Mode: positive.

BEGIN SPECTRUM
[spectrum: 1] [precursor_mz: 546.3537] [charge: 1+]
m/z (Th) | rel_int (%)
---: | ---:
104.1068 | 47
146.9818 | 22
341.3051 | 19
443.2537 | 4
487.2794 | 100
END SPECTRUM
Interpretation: [M+Na]+ of LPC 18:0, C26H54NO7P; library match, given at the level the spectrum supports. The spectrum gives chain length, not branching or attachment site. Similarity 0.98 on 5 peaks. tR 24.1 min.
Fragment ions: 104.1068 C5H14NO+; 146.9818 C2H5NaO4P+; 341.3051 C21H41O3+; 443.2537 C21H41NaO6P+; 487.2794 C23H45NaO7P+ (loss of C3H9N)

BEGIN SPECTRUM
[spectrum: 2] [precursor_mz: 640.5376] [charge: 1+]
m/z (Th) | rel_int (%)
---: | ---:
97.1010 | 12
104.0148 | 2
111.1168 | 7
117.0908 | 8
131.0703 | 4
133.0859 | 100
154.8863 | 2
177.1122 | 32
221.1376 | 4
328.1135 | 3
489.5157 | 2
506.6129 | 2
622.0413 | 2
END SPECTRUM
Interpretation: Likely formula C34H70O9 ([M+NH4]+, ion C34H74NO9+). tR 33.3 min.
Fragment ions: 97.1010 C7H13+; 111.1168 C8H15+; 117.0908 C6H13O2+
Ranked candidates for C34H70O9 [M+NH4]+: CCCCCCCCCCCCCCCCCCOCCOCCOCCOCCOCCOCCOCCOCCO (0.52); other (0.48)

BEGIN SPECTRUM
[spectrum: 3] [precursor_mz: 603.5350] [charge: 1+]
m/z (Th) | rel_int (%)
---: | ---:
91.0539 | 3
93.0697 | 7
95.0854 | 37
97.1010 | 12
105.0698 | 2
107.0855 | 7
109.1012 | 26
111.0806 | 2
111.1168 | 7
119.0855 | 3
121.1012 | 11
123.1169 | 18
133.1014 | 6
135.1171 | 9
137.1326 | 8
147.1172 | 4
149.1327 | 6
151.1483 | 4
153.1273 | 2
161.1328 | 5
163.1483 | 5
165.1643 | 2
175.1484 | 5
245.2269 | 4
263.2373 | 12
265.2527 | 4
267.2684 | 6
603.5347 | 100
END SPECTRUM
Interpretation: Likely formula C39H72O5 ([M+H-H2O]+, ion C39H71O4+). tR 49.2 min.
Fragment ions: 91.0539 C7H7+; 93.0697 C7H9+; 95.0854 C7H11+; 97.1010 C7H13+; 105.0698 C8H9+; 107.0855 C8H11+; 109.1012 C8H13+; 111.0806 C7H11O+; 111.1168 C8H15+; 119.0855 C9H11+; 121.1012 C9H13+; 123.1169 C9H15+; 133.1014 C10H13+; 135.1171 C10H15+; 137.1326 C10H17+; 147.1172 C11H15+; 149.1327 C11H17+; 151.1483 C11H19+; 153.1273 C10H17O+; 161.1328 C12H17+; 163.1483 C12H19+; 165.1643 C12H21+; 175.1484 C13H19+; 245.2269 C18H29+; 263.2373 C18H31O+; 265.2527 C18H33O+; 267.2684 C18H35O+; 603.5347 precursor

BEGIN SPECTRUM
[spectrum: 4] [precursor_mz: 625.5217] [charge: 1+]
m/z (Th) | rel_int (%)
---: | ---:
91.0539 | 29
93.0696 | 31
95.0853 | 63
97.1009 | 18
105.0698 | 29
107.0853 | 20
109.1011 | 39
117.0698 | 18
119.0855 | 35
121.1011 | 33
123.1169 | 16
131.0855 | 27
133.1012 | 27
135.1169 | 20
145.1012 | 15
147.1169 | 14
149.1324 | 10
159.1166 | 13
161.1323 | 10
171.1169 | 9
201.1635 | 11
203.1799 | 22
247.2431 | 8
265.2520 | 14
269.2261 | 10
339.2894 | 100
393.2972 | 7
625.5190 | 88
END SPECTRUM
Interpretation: Composition C41H69O4+; not identified further. tR 43.4 min.
Fragment ions: 91.0539 C7H7+; 93.0696 C7H9+; 95.0853 C7H11+; 97.1009 C7H13+; 105.0698 C8H9+; 107.0853 C8H11+; 109.1011 C8H13+; 117.0698 C9H9+; 119.0855 C9H11+; 121.1011 C9H13+; 123.1169 C9H15+; 131.0855 C10H11+; 133.1012 C10H13+; 135.1169 C10H15+; 145.1012 C11H13+; 147.1169 C11H15+; 149.1324 C11H17+; 159.1166 C12H15+; 161.1323 C12H17+; 171.1169 C13H15+; 201.1635 C15H21+; 203.1799 C15H23+; 247.2431 C18H31+; 265.2520 C18H33O+; 269.2261 C20H29+; 339.2894 C21H39O3+; 625.5190 precursor

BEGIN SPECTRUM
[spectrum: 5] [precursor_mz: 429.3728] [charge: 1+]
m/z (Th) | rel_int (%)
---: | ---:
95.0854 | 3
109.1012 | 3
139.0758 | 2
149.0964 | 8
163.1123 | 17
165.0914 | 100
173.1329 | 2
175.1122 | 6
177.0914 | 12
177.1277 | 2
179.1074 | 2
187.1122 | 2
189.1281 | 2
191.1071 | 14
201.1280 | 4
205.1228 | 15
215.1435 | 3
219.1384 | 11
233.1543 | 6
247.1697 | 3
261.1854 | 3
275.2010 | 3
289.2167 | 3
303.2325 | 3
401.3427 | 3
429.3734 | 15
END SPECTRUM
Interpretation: Composition C29H49O2+; not identified further. tR 45.9 min.
Fragment ions: 149.0964 C10H13O+; 163.1123 C11H15O+; 165.0914 C10H13O2+; 175.1122 C12H15O+; 177.0914 C11H13O2+; 191.1071 C12H15O2+; 205.1228 C13H17O2+; 219.1384 C14H19O2+; 233.1543 C15H21O2+; 429.3734 precursor

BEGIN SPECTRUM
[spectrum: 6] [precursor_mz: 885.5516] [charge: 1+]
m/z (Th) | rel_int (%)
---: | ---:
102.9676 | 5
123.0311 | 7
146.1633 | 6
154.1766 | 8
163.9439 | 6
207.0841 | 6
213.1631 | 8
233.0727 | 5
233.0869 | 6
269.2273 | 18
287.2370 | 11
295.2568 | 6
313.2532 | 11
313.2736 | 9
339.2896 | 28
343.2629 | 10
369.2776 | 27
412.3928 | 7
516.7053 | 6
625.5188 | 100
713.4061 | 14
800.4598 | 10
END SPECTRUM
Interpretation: Likely formula C47H81O13P ([M+H]+, ion C47H82O13P+). tR 43.5 min.
Fragment ions: 213.1631 C16H21+; 269.2273 C20H29+; 287.2370 C20H31O+; 313.2532 C22H33O+; 313.2736 C19H37O3+; 339.2896 C21H39O3+; 343.2629 C23H35O2+; 713.4061 C37H62O11P+

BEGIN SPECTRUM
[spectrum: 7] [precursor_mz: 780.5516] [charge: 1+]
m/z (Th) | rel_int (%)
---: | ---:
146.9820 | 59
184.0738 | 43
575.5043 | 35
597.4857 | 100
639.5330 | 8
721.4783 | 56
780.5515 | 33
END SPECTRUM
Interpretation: Composition C42H80NNaO8P+; not identified further. tR 54.9 min.
Fragment ions: 146.9820 C2H5NaO4P+; 721.4783 C39H71NaO8P+ (loss of C3H9N); 780.5515 precursor

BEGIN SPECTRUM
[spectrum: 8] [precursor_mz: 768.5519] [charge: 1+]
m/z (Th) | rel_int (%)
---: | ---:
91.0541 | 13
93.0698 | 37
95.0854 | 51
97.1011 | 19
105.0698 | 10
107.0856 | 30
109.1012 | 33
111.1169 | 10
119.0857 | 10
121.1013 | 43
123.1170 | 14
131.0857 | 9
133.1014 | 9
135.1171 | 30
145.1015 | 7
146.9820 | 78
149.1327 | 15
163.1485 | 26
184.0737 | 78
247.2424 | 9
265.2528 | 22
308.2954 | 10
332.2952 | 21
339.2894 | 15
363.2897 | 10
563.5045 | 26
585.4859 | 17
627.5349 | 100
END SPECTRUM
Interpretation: Composition C43H79NO8P+; not identified further. Likely class: Glycerophospholipids. tR 55.4 min.
Fragment ions: 91.0541 C7H7+; 93.0698 C7H9+; 95.0854 C7H11+; 97.1011 C7H13+; 105.0698 C8H9+; 107.0856 C8H11+; 109.1012 C8H13+; 111.1169 C8H15+; 119.0857 C9H11+; 121.1013 C9H13+; 123.1170 C9H15+; 131.0857 C10H11+; 133.1014 C10H13+; 135.1171 C10H15+; 145.1015 C11H13+; 149.1327 C11H17+; 163.1485 C12H19+; 184.0737 C5H15NO4P+; 247.2424 C18H31+; 265.2528 C18H33O+; 308.2954 C20H38NO+; 332.2952 C22H38NO+; 339.2894 C21H39O3+; 363.2897 C23H39O3+; 563.5045 C36H67O4+; 585.4859 C38H65O4+; 627.5349 C41H71O4+

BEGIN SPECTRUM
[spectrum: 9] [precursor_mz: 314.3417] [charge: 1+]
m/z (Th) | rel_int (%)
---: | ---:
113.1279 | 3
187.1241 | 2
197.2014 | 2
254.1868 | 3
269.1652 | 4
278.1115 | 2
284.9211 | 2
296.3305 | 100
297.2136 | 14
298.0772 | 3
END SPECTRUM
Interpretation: Composition C20H44NO+; not identified further. tR 49.5 min.
Fragment ions: 296.3305 C20H42N+ (loss of H2O)

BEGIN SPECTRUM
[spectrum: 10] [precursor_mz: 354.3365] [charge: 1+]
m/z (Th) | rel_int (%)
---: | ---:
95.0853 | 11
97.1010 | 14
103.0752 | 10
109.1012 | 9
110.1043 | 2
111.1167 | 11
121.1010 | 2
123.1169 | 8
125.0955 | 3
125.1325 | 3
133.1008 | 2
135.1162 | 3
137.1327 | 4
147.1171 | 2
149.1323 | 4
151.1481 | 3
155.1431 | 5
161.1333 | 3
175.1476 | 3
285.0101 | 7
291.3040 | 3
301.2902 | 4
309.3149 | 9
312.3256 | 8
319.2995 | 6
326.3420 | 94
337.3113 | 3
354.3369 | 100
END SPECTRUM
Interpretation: Composition C22H44NO2+; not identified further. tR 23.4 min.
Fragment ions: 95.0853 C7H11+; 97.1010 C7H13+; 103.0752 C5H11O2+; 109.1012 C8H13+; 111.1167 C8H15+; 123.1169 C9H15+; 137.1327 C10H17+; 155.1431 C10H19O+; 301.2902 C22H37+ (loss of 2 H2O + NH3); 309.3149 C21H41O+ (loss of CH3NO); 312.3256 C20H42NO+ (loss of C2H2O); 319.2995 C22H39O+ (loss of H2O + NH3); 326.3420 C21H44NO+ (loss of CO); 354.3369 precursor

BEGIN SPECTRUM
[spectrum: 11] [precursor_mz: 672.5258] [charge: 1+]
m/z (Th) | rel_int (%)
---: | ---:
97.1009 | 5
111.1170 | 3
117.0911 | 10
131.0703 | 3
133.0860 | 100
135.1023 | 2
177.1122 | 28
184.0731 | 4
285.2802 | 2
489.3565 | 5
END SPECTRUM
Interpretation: Likely formula C34H70O11 ([M+NH4]+, ion C34H74NO11+). Likely class: Organooxygen compounds. tR 21.8 min.
Fragment ions: 97.1009 C7H13+; 117.0911 C6H13O2+; 133.0860 C6H13O3+; 177.1122 C8H17O4+
Ranked candidates for C34H70O11 [M+NH4]+: CCCCCCCCCCCCCCOCCOCCOCCOCCOCCOCCOCCOCCOCCOCCO (0.49); other (0.51)

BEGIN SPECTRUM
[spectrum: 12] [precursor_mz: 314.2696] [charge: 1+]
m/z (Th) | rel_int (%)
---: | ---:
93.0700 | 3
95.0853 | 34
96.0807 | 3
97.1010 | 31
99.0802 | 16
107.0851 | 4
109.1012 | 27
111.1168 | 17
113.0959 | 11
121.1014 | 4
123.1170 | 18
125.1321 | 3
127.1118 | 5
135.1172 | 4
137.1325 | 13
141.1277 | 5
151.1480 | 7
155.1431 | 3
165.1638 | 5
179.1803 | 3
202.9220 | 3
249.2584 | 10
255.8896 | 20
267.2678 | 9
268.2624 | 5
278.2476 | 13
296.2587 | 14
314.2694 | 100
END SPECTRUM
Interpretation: Likely formula C18H35NO3 ([M+H]+, ion C18H36NO3+). tR 22.2 min.
Fragment ions: 93.0700 C7H9+; 95.0853 C7H11+; 96.0807 C6H10N+; 97.1010 C7H13+; 99.0802 C6H11O+; 107.0851 C8H11+; 109.1012 C8H13+; 111.1168 C8H15+; 113.0959 C7H13O+; 121.1014 C9H13+; 123.1170 C9H15+; 125.1321 C9H17+; 127.1118 C8H15O+; 135.1172 C10H15+; 137.1325 C10H17+; 141.1277 C9H17O+; 151.1480 C11H19+; 155.1431 C10H19O+; 165.1638 C12H21+; 179.1803 C13H23+; 268.2624 C17H34NO+ (loss of CH2O2); 278.2476 C18H32NO+ (loss of 2 H2O); 296.2587 C18H34NO2+ (loss of H2O); 314.2694 precursor

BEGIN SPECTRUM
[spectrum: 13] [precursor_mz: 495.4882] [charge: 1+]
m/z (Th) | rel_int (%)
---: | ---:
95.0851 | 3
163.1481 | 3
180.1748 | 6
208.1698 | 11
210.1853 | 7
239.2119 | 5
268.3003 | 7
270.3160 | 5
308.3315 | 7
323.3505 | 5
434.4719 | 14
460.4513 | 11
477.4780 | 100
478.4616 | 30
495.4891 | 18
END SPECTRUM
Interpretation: Likely formula C31H62N2O2 ([M+H]+, ion C31H63N2O2+). tR 34.7 min.
Fragment ions: 180.1748 C12H22N+; 208.1698 C13H22NO+; 210.1853 C13H24NO+; 239.2119 C14H27N2O+; 268.3003 C18H38N+; 270.3160 C18H40N+; 308.3315 C21H42N+; 434.4719 C30H60N+ (loss of CH3NO2); 460.4513 C31H58NO+ (loss of H2O + NH3); 477.4780 C31H61N2O+ (loss of H2O); 478.4616 C31H60NO2+ (loss of NH3); 495.4891 precursor

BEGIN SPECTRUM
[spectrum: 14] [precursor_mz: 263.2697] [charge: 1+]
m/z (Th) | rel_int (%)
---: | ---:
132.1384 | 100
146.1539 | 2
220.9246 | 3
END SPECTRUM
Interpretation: Composition C14H35N2O2+; not identified further. tR 32.1 min.
Fragment ions: 132.1384 C7H18NO+

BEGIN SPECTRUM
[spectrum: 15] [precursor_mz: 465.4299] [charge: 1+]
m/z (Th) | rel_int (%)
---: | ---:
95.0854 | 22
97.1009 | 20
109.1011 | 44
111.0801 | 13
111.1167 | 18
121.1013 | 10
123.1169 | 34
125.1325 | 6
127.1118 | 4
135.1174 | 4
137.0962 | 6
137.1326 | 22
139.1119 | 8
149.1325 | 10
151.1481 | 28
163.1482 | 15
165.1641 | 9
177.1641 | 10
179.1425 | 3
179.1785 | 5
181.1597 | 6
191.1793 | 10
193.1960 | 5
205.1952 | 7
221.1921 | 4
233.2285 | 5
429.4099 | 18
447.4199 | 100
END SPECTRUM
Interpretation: Likely formula C30H56O3 ([M+H]+, ion C30H57O3+). tR 30.8 min.
Fragment ions: 95.0854 C7H11+; 97.1009 C7H13+; 109.1011 C8H13+; 111.0801 C7H11O+; 111.1167 C8H15+; 121.1013 C9H13+; 123.1169 C9H15+; 125.1325 C9H17+; 127.1118 C8H15O+; 135.1174 C10H15+; 137.0962 C9H13O+; 137.1326 C10H17+; 139.1119 C9H15O+; 149.1325 C11H17+; 151.1481 C11H19+; 163.1482 C12H19+; 165.1641 C12H21+; 177.1641 C13H21+; 181.1597 C12H21O+; 191.1793 C14H23+; 193.1960 C14H25+; 205.1952 C15H25+; 429.4099 C30H53O+ (loss of 2 H2O); 447.4199 C30H55O2+ (loss of H2O)

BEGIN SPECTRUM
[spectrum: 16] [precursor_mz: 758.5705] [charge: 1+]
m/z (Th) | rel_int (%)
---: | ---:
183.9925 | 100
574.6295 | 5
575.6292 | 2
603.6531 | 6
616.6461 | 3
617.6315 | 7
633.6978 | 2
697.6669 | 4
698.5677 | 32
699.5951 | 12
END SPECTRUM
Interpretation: Composition C42H81NO8P+; not identified further. Likely class: Glycerophospholipids. tR 57.6 min.
Fragment ions: 183.9925 C7H5O4P+•; 574.6295 C40H80N+

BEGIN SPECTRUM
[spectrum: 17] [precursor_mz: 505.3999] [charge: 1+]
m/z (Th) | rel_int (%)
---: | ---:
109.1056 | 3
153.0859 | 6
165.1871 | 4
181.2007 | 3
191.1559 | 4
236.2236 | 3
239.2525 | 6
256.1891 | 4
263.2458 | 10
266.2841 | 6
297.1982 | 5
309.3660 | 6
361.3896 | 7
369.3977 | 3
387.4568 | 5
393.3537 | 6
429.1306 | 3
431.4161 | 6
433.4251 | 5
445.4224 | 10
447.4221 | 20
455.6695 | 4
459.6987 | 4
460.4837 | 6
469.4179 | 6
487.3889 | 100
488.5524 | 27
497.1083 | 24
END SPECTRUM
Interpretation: Composition C30H53N2O4+; not identified further. tR 50.5 min.
Fragment ions: 266.2841 C18H36N+; 393.3537 C29H45+; 487.3889 C30H51N2O3+ (loss of H2O)

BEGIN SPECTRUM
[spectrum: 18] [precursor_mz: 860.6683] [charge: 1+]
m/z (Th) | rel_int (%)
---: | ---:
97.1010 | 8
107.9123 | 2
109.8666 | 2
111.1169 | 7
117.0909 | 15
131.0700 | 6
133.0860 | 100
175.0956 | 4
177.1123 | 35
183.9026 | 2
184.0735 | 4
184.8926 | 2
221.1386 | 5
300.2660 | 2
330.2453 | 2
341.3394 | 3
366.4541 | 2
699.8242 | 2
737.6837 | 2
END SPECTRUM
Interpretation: Likely formula C44H90O14 ([M+NH4]+, ion C44H94NO14+). tR 30.4 min.
Fragment ions: 97.1010 C7H13+; 111.1169 C8H15+; 117.0909 C6H13O2+; 131.0700 C6H11O3+; 133.0860 C6H13O3+; 177.1123 C8H17O4+; 221.1386 C10H21O5+
Ranked candidates for C44H90O14 [M+NH4]+: CCCCCCCCCCCCCCCCCCOCCOCCOCCOCCOCCOCCOCCOCCOCCOCCOCCOCCOCCO (0.53); other (0.47)

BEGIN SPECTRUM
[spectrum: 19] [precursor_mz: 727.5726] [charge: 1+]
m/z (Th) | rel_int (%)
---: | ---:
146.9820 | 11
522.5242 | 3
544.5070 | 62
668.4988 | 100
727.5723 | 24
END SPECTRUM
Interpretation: Likely formula C39H81N2O6P ([M+Na]+, ion C39H81N2NaO6P+). tR 53.2 min.
Fragment ions: 146.9820 C2H5NaO4P+; 668.4988 C36H72NNaO6P+ (loss of C3H9N); 727.5723 precursor

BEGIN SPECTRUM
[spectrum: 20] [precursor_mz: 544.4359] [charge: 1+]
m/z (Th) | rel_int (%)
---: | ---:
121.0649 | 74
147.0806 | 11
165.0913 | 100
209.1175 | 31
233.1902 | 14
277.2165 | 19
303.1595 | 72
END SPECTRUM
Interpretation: Composition C34H58NO4+; not identified further. tR 45.6 min.
Fragment ions: 121.0649 C8H9O+; 147.0806 C10H11O+; 165.0913 C10H13O2+; 209.1175 C12H17O3+; 233.1902 C16H25O+; 277.2165 C18H29O2+; 303.1595 C18H23O4+

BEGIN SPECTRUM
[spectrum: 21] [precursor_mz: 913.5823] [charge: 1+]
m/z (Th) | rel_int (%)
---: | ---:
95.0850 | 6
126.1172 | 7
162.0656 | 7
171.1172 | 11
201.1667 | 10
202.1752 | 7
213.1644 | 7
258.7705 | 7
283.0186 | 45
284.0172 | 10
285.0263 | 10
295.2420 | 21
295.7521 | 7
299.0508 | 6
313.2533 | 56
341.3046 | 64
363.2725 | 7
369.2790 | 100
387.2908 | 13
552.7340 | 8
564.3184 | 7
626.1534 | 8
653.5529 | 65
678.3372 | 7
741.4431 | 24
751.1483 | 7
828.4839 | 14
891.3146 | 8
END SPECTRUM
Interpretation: Likely formula C49H85O13P ([M+H]+, ion C49H86O13P+). tR 49.6 min.
Fragment ions: 95.0850 C7H11+; 171.1172 C13H15+; 213.1644 C16H21+; 284.0172 C11H8O9+•; 295.2420 C22H31+; 313.2533 C22H33O+; 341.3046 C21H41O3+; 363.2725 C19H39O6+; 369.2790 C25H37O2+; 387.2908 C25H39O3+; 653.5529 C43H73O4+

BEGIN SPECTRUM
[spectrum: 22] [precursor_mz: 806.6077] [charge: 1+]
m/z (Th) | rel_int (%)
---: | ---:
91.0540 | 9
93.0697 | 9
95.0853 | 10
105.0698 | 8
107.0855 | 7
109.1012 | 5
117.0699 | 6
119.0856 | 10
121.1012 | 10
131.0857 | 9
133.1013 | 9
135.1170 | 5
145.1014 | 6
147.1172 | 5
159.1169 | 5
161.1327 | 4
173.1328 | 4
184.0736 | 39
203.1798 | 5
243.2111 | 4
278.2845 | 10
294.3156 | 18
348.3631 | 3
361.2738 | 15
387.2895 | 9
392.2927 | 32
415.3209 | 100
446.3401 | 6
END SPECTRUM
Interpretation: Composition C47H85NO7P+; not identified further. tR 61.8 min.
Fragment ions: 91.0540 C7H7+; 93.0697 C7H9+; 95.0853 C7H11+; 105.0698 C8H9+; 107.0855 C8H11+; 109.1012 C8H13+; 117.0699 C9H9+; 119.0856 C9H11+; 121.1012 C9H13+; 131.0857 C10H11+; 133.1013 C10H13+; 135.1170 C10H15+; 145.1014 C11H13+; 147.1172 C11H15+; 159.1169 C12H15+; 173.1328 C13H17+; 184.0736 C5H15NO4P+; 203.1798 C15H23+; 278.2845 C19H36N+; 294.3156 C20H40N+; 361.2738 C23H37O3+; 387.2895 C25H39O3+; 392.2927 C20H43NO4P+; 415.3209 C27H43O3+; 446.3401 C24H49NO4P+

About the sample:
Source: Homo sapiens
Instrument: LTQ Orbitrap Velos
Preparation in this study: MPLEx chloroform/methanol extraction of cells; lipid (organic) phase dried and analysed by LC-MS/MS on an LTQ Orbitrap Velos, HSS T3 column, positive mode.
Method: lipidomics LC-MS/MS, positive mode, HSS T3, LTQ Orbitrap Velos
Material: primary lung fibroblasts
Treatment: icMERS-CoV infection
Time: 24 h
Title: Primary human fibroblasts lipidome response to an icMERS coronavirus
